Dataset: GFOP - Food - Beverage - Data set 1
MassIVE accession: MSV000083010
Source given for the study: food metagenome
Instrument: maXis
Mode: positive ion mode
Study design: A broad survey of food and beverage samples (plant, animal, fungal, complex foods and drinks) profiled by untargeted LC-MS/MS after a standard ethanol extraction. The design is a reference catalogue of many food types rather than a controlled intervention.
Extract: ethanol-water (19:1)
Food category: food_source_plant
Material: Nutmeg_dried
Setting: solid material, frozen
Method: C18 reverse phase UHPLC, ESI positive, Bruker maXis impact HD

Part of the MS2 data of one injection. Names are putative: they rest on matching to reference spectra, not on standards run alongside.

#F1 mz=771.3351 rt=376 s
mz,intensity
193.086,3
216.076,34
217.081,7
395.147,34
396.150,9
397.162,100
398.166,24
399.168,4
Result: Ion formula C42H52NaO12+; adduct and structure open.
Peak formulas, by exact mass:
- 216.076: C11H13NaO3+•

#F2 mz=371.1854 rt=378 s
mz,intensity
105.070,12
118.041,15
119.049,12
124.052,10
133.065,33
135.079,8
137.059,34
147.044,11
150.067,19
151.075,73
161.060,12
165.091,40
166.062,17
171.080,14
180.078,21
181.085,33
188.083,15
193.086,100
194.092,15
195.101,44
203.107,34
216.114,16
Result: Ion formula C22H27O5+; adduct and structure open.
Peak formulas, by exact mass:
- 105.070: C8H9+
- 118.041: C8H6O+•
- 119.049: C8H7O+
- 133.065: C9H9O+
- 135.079: C9H11O+
- 137.059: C8H9O2+
- 147.044: C9H7O2+
- 150.067: C9H10O2+•
- 151.075: C9H11O2+
- 161.060: C10H9O2+
- 165.091: C10H13O2+
- 166.062: C9H10O3+•
- 171.080: C12H11O+
- 180.078: C10H12O3+•
- 181.085: C10H13O3+
- 188.083: C12H12O2+•
- 193.086: C11H13O3+
- 195.101: C11H15O3+
- 203.107: C13H15O2+
- 216.114: C14H16O2+•

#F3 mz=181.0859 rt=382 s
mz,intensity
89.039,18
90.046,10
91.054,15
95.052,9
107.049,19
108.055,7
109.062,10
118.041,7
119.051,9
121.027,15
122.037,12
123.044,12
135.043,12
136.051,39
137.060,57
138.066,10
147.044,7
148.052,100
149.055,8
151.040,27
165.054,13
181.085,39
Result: Ion formula C10H13O3+; adduct and structure open. Possibly formed in the source.
Peak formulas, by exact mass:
- 89.039: C7H5+
- 91.054: C7H7+
- 107.049: C7H7O+
- 122.037: C7H6O2+•
- 123.044: C7H7O2+
- 135.043: C8H7O2+
- 136.051: C8H8O2+•
- 137.060: C8H9O2+
- 147.044: C9H7O2+
- 148.052: C9H8O2+•
- 151.040: C8H7O3+
- 165.054: C9H9O3+
- 181.085: C10H13O3+ (precursor)

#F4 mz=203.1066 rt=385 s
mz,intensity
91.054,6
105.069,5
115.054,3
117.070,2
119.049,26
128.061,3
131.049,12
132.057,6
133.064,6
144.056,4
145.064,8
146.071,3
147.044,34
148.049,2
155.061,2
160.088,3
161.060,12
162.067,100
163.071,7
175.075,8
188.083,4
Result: Ion formula C13H15O2+; adduct and structure open. Possibly formed in the source.
Peak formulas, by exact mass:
- 91.054: C7H7+
- 105.069: C8H9+
- 119.049: C8H7O+
- 131.049: C9H7O+
- 133.064: C9H9O+
- 145.064: C10H9O+
- 147.044: C9H7O2+
- 161.060: C10H9O2+
- 162.067: C10H10O2+•
- 175.075: C11H11O2+

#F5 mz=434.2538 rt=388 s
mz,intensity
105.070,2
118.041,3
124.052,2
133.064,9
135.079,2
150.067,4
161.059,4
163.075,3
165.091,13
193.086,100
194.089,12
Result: Likely formula C24H32O6 ([M+NH4]+, ion C24H36NO6+).
Peak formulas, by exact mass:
- 133.064: C9H9O+
- 165.091: C10H13O2+
- 193.086: C11H13O3+
Ranked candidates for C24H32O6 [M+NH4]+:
- C=CCc1cc(OC)c(OC(C)C(OCC)c2ccc(OC)c(OC)c2)c(OC)c1 (in silico) (13%)
- C=CCc1cc(OC)c(OC(C)C(OC(C)C)c2ccc(O)c(OC)c2)c(OC)c1 (13%)
- not listed (74%)

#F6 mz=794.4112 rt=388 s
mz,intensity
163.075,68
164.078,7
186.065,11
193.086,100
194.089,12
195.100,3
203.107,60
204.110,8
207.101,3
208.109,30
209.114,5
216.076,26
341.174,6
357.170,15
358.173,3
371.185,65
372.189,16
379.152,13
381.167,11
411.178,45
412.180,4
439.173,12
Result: Likely formula C22H28O6 ([2M+NH4]+, ion C44H60NO12+). Another ion of the same compound would help confirm this.
Peak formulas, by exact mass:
- 163.075: C10H11O2+
- 193.086: C11H13O3+
- 203.107: C13H15O2+
- 208.109: C12H16O3+•
- 341.174: C21H25O4+
- 357.170: C21H25O5+
- 371.185: C22H27O5+
- 379.152: C23H23O5+
- 411.178: C24H27O6+
- 439.173: C25H27O7+

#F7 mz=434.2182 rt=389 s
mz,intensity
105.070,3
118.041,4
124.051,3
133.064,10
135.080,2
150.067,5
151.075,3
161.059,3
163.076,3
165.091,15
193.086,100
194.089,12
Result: Likely formula C23H28O7 ([M+NH4]+, ion C23H32NO7+).
Peak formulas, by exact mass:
- 133.064: C9H9O+
- 165.091: C10H13O2+
- 193.086: C11H13O3+
Ranked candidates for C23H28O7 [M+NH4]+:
- C=CCc1cc(OC)c(OC(C)C(OC(C)=O)c2ccc(O)c(OC)c2)c(OC)c1 (18%)
- not listed (82%)

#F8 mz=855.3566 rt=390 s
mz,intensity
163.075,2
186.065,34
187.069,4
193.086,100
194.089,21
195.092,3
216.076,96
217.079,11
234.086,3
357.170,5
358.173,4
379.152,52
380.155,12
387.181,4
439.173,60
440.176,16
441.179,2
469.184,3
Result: Likely formula C23H28O7 ([2M+Na]+, ion C46H56NaO14+). Another ion of the same compound would help confirm this.
Peak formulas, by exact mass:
- 186.065: C10H11NaO2+•
- 193.086: C11H13O3+
- 216.076: C11H13NaO3+•
- 357.170: C21H25O5+
- 379.152: C21H24NaO5+
- 387.181: C22H27O6+

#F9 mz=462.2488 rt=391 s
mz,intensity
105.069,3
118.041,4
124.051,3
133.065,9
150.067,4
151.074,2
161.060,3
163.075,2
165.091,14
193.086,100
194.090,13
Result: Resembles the [M+CH3CN+H]+ spectrum of Fragransin B2 (COc1cc(C2OC(c3cc(OC)c(O)c(OC)c3)C(C)C2C)cc(OC)c1O, m/z 446.2173); the precursor differs by +CH4. Formula C23H32O7, [M+CH3CN+H]+. The link is tentative.
Peak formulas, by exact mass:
- 105.069: C8H9+
- 133.065: C9H9O+
- 151.074: C9H11O2+
- 161.060: C10H9O2+
- 163.075: C10H11O2+
- 165.091: C10H13O2+
- 193.086: C11H13O3+

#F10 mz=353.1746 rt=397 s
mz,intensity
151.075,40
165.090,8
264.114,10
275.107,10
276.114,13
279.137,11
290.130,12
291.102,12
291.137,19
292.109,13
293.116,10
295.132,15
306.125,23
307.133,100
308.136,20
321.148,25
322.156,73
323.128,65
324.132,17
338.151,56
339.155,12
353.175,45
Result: Ion formula C22H25O4+; adduct and structure open.
Peak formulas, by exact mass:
- 151.075: C9H11O2+
- 165.090: C10H13O2+
- 275.107: C19H15O2+
- 276.114: C19H16O2+•
- 279.137: C19H19O2+
- 290.130: C20H18O2+•
- 291.102: C19H15O3+
- 291.137: C20H19O2+
- 292.109: C19H16O3+•
- 293.116: C19H17O3+
- 295.132: C19H19O3+
- 306.125: C20H18O3+•
- 307.133: C20H19O3+
- 321.148: C21H21O3+
- 322.156: C21H22O3+•
- 323.128: C20H19O4+
- 338.151: C21H22O4+•
- 353.175: C22H25O4+ (precursor)
Ranked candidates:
- COc1ccc(C2=C(C)C(C)C(O)c3cc(OC)c(OC)cc32)cc1OC as [M+H-H2O]+ (in silico) (5%)
- COc1ccc(-c2c(C)c(C)cc3cc(OC)c(OC)cc23)cc1OC as [M+H]+ (3%)
- COc1ccc(C2=C(C)C(C)(O)Cc3cc(OC)c(OC)cc32)cc1OC as [M+H-H2O]+ (in silico) (3%)
- COc1ccc(-c2c(C)cc3cc(OC)c(OC)cc3c2C)cc1OC as [M+H]+ (3%)
- not listed (86%)

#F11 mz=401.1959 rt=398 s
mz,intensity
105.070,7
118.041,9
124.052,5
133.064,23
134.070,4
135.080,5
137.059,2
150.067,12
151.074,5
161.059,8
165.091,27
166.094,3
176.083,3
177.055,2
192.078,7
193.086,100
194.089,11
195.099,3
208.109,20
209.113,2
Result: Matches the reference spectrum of 2-(4-Allyl-2,6-dimethoxyphenoxy)-1-(3,4,5-trimethoxyphenyl)-1-propanol. Formula C23H30O7, ion [M+H-H2O]+, structure C=CCc1cc(OC)c(OC(C)C(O)c2cc(OC)c(OC)c(OC)c2)c(OC)c1.
Peak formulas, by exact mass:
- 105.070: C8H9+
- 133.064: C9H9O+
- 135.080: C9H11O+
- 137.059: C8H9O2+
- 150.067: C9H10O2+•
- 151.074: C9H11O2+
- 161.059: C10H9O2+
- 165.091: C10H13O2+
- 177.055: C10H9O3+
- 193.086: C11H13O3+
- 208.109: C12H16O3+•

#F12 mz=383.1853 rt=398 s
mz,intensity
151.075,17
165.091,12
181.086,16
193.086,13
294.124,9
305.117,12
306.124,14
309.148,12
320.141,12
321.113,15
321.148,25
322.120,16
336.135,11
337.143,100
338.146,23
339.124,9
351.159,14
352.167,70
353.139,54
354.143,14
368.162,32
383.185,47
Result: Ion formula C23H27O5+; adduct and structure open.
Peak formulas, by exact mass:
- 151.075: C9H11O2+
- 165.091: C10H13O2+
- 181.086: C10H13O3+
- 193.086: C11H13O3+
- 305.117: C20H17O3+
- 306.124: C20H18O3+•
- 309.148: C20H21O3+
- 320.141: C21H20O3+•
- 321.113: C20H17O4+
- 321.148: C21H21O3+
- 322.120: C20H18O4+•
- 336.135: C21H20O4+•
- 337.143: C21H21O4+
- 339.124: C20H19O5+
- 351.159: C22H23O4+
- 352.167: C22H24O4+•
- 353.139: C21H21O5+
- 368.162: C22H24O5+•
- 383.185: C23H27O5+ (precursor)

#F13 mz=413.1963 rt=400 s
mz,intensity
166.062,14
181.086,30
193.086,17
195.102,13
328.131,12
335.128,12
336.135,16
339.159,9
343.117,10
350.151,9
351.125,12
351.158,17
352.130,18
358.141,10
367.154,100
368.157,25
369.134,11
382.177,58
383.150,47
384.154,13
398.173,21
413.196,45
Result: Ion formula C24H29O6+; adduct and structure open.
Peak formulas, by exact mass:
- 166.062: C9H10O3+•
- 181.086: C10H13O3+
- 193.086: C11H13O3+
- 195.102: C11H15O3+
- 328.131: C19H20O5+•
- 335.128: C21H19O4+
- 336.135: C21H20O4+•
- 339.159: C21H23O4+
- 343.117: C19H19O6+
- 351.158: C22H23O4+
- 352.130: C21H20O5+•
- 358.141: C20H22O6+•
- 367.154: C22H23O5+
- 369.134: C21H21O6+
- 382.177: C23H26O5+•
- 383.150: C22H23O6+
- 398.173: C23H26O6+•
- 413.196: C24H29O6+ (precursor)

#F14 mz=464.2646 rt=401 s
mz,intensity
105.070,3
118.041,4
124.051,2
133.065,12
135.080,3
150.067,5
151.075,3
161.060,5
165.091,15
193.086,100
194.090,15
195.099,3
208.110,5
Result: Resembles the [M+NH4]+ spectrum of 2-(4-Allyl-2,6-dimethoxyphenoxy)-1-(3,4,5-trimethoxyphenyl)-1-propanol (C=CCc1cc(OC)c(OC(C)C(O)c2cc(OC)c(OC)c(OC)c2)c(OC)c1, m/z 436.2330); the precursor differs by +C2H4. Likely C25H34O7, observed as [M+NH4]+. Treat the relationship as a lead only.
Peak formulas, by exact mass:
- 105.070: C8H9+
- 133.065: C9H9O+
- 135.080: C9H11O+
- 151.075: C9H11O2+
- 161.060: C10H9O2+
- 165.091: C10H13O2+
- 193.086: C11H13O3+

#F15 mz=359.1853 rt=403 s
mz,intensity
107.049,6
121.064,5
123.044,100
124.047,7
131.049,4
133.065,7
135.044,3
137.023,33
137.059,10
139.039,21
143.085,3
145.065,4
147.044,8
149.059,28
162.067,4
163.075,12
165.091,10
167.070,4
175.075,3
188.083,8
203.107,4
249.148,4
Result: Ion formula C21H27O5+; adduct and structure open.
Peak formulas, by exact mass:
- 107.049: C7H7O+
- 121.064: C8H9O+
- 123.044: C7H7O2+
- 131.049: C9H7O+
- 133.065: C9H9O+
- 137.023: C7H5O3+
- 137.059: C8H9O2+
- 139.039: C7H7O3+
- 145.065: C10H9O+
- 147.044: C9H7O2+
- 149.059: C9H9O2+
- 163.075: C10H11O2+
- 165.091: C10H13O2+

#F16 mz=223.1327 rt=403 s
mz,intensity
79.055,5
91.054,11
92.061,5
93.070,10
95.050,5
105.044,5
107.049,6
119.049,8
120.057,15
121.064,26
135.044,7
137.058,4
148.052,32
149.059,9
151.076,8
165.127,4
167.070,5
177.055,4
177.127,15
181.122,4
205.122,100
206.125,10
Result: Likely formula C13H18O3 ([M+H]+, ion C13H19O3+).
Peak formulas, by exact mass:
- 79.055: C6H7+
- 91.054: C7H7+
- 93.070: C7H9+
- 95.050: C6H7O+
- 107.049: C7H7O+
- 119.049: C8H7O+
- 120.057: C8H8O+•
- 121.064: C8H9O+
- 135.044: C8H7O2+
- 148.052: C9H8O2+•
- 151.076: C9H11O2+
- 167.070: C9H11O3+
- 177.127: C12H17O+
- 181.122: C11H17O2+
- 205.122: C13H17O2+
Ranked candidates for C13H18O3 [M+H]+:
- 1-(2,6-dihydroxy-4-pentylphenyl)ethanone, CCCCCc1cc(O)c(C(C)=O)c(O)c1 (6%)
- 2-hydroxy-3-methyl-5-(3-methylbutyl)benzoic acid, Cc1cc(CCC(C)C)cc(C(=O)O)c1O (4%)
- 1-(2,4-dihydroxy-3-pentylphenyl)ethanone, CCCCCc1c(O)ccc(C(C)=O)c1O (3%)
- not listed (87%)

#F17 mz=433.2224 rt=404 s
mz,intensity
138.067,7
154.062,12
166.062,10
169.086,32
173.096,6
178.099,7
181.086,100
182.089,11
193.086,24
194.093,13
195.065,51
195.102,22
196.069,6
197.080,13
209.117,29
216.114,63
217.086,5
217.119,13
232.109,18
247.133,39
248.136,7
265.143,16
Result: Putatively 3,4-dimethyl-2,5-bis(3,4,5-trimethoxyphenyl)oxolane (C24H32O7, [M+H]+): COc1cc(C2OC(c3cc(OC)c(OC)c(OC)c3)C(C)C2C)cc(OC)c1OC.
Peak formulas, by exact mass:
- 154.062: C8H10O3+•
- 166.062: C9H10O3+•
- 169.086: C9H13O3+
- 173.096: C12H13O+
- 181.086: C10H13O3+
- 193.086: C11H13O3+
- 194.093: C11H14O3+•
- 195.065: C10H11O4+
- 195.102: C11H15O3+
- 197.080: C10H13O4+
- 209.117: C12H17O3+
- 216.114: C14H16O2+•
- 217.086: C13H13O3+
- 232.109: C14H16O3+•
- 247.133: C15H19O3+
- 265.143: C15H21O4+

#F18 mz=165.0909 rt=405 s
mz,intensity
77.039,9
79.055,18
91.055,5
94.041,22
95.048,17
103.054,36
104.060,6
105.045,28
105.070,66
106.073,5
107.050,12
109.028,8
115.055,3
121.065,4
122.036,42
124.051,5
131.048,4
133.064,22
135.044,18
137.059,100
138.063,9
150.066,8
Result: Ion formula C10H13O2+; adduct and structure open. Possibly formed in the source.
Peak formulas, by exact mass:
- 77.039: C6H5+
- 79.055: C6H7+
- 91.055: C7H7+
- 94.041: C6H6O+•
- 95.048: C6H7O+
- 103.054: C8H7+
- 105.070: C8H9+
- 107.050: C7H7O+
- 109.028: C6H5O2+
- 122.036: C7H6O2+•
- 133.064: C9H9O+
- 135.044: C8H7O2+
- 137.059: C8H9O2+

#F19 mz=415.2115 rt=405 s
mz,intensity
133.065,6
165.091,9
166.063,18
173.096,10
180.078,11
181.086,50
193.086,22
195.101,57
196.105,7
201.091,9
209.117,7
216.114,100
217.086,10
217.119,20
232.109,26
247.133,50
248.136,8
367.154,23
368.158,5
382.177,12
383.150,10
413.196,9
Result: Ion formula C24H31O6+; adduct and structure open. Likely class: Furanoid lignans.
Peak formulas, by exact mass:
- 133.065: C9H9O+
- 165.091: C10H13O2+
- 166.063: C9H10O3+•
- 173.096: C12H13O+
- 180.078: C10H12O3+•
- 181.086: C10H13O3+
- 193.086: C11H13O3+
- 195.101: C11H15O3+
- 201.091: C13H13O2+
- 209.117: C12H17O3+
- 216.114: C14H16O2+•
- 217.086: C13H13O3+
- 232.109: C14H16O3+•
- 247.133: C15H19O3+
- 367.154: C22H23O5+
- 382.177: C23H26O5+•

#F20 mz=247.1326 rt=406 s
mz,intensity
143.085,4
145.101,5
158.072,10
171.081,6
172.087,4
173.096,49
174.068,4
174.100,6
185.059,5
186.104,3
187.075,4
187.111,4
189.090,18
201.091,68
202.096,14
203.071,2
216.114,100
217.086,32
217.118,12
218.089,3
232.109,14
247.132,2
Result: Ion formula C15H19O3+; adduct and structure open. Possibly an in-source product of F17.
Peak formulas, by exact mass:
- 143.085: C11H11+
- 145.101: C11H13+
- 171.081: C12H11O+
- 173.096: C12H13O+
- 185.059: C12H9O2+
- 189.090: C12H13O2+
- 201.091: C13H13O2+
- 216.114: C14H16O2+•
- 217.086: C13H13O3+
- 232.109: C14H16O3+•
- 247.132: C15H19O3+ (precursor)

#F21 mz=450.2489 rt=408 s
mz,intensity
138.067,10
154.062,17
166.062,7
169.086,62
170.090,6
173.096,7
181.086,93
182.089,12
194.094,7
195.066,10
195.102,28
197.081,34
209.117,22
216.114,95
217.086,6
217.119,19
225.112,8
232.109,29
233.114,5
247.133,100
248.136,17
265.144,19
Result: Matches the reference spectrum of 3,4-dimethyl-2,5-bis(3,4,5-trimethoxyphenyl)oxolane. Formula C24H32O7, ion [M+NH4]+, structure COc1cc(C2OC(c3cc(OC)c(OC)c(OC)c3)C(C)C2C)cc(OC)c1OC.
Peak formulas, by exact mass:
- 138.067: C8H10O2+•
- 154.062: C8H10O3+•
- 169.086: C9H13O3+
- 173.096: C12H13O+
- 181.086: C10H13O3+
- 195.066: C10H11O4+
- 195.102: C11H15O3+
- 197.081: C10H13O4+
- 209.117: C12H17O3+
- 216.114: C14H16O2+•
- 217.086: C13H13O3+
- 225.112: C12H17O4+
- 232.109: C14H16O3+•
- 247.133: C15H19O3+
- 265.144: C15H21O4+

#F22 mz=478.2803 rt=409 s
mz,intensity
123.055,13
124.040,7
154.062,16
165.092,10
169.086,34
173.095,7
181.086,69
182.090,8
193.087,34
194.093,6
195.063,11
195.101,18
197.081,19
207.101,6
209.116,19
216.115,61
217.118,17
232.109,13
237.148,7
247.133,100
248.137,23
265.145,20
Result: Likely formula C26H36O7 ([M+NH4]+, ion C26H40NO7+).
Peak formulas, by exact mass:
- 154.062: C8H10O3+•
- 165.092: C10H13O2+
- 169.086: C9H13O3+
- 173.095: C12H13O+
- 181.086: C10H13O3+
- 195.101: C11H15O3+
- 197.081: C10H13O4+
- 207.101: C12H15O3+
- 209.116: C12H17O3+
- 216.115: C14H16O2+•
- 232.109: C14H16O3+•
- 237.148: C14H21O3+
- 247.133: C15H19O3+
Ranked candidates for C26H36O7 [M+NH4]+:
- CCCOc1c(OC)cc(C2OC(c3cc(OC)c(OC)c(OC)c3)C(C)C2C)cc1OC (in silico) (14%)
- not listed (86%)

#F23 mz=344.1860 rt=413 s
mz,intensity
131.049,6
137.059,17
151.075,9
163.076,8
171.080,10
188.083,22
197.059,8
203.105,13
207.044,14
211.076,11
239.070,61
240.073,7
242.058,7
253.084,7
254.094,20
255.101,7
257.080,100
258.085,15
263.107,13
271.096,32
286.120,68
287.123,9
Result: Likely formula C20H22O4 ([M+NH4]+, ion C20H26NO4+).
Peak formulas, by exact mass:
- 131.049: C9H7O+
- 137.059: C8H9O2+
- 151.075: C9H11O2+
- 163.076: C10H11O2+
- 171.080: C12H11O+
- 188.083: C12H12O2+•
- 197.059: C13H9O2+
- 254.094: C16H14O3+•
- 255.101: C16H15O3+
- 257.080: C15H13O4+
- 263.107: C18H15O2+
- 271.096: C16H15O4+
- 286.120: C17H18O4+•
Ranked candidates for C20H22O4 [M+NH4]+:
- Dehydrodieugenol, C=CCc1cc(OC)c(O)c(-c2cc(CC=C)cc(OC)c2O)c1 (49%)
- C=CCc1cc(OC)c(O)cc1-c1cc(O)c(OC)cc1CC=C (5%)
- C=CCc1cc(OC)c(O)c(-c2cc(CC=C)c(O)c(OC)c2)c1 (5%)
- C=CCc1cc(O)c(O)c(-c2cc(CC=C)cc(OC)c2OC)c1 (3%)
- C=CCc1cc(-c2cc(CC=C)c(O)c(OC)c2)cc(OC)c1O (3%)
- not listed (35%)

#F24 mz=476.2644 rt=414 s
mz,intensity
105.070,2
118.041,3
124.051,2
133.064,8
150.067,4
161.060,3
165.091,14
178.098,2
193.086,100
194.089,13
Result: Likely formula C26H34O7 ([M+NH4]+, ion C26H38NO7+). Likely class: Benzene and substituted derivatives.
Peak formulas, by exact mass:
- 133.064: C9H9O+
- 165.091: C10H13O2+
- 193.086: C11H13O3+
Ranked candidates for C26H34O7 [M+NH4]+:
- C=CCc1cc(OC)c(OC(C)C(OC(=O)CCC)c2ccc(OC)c(OC)c2)c(OC)c1 (in silico) (22%)
- not listed (78%)

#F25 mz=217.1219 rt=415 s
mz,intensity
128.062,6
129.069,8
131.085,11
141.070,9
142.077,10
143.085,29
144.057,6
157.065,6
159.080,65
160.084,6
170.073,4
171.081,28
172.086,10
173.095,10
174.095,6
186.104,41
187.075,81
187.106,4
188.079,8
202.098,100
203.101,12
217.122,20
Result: Likely formula C14H16O2 ([M+H]+, ion C14H17O2+).
Peak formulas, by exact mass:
- 129.069: C10H9+
- 131.085: C10H11+
- 141.070: C11H9+
- 143.085: C11H11+
- 157.065: C11H9O+
- 159.080: C11H11O+
- 171.081: C12H11O+
- 173.095: C12H13O+
- 186.104: C13H14O+•
- 187.075: C12H11O2+
- 202.098: C13H14O2+•
- 217.122: C14H17O2+ (precursor)
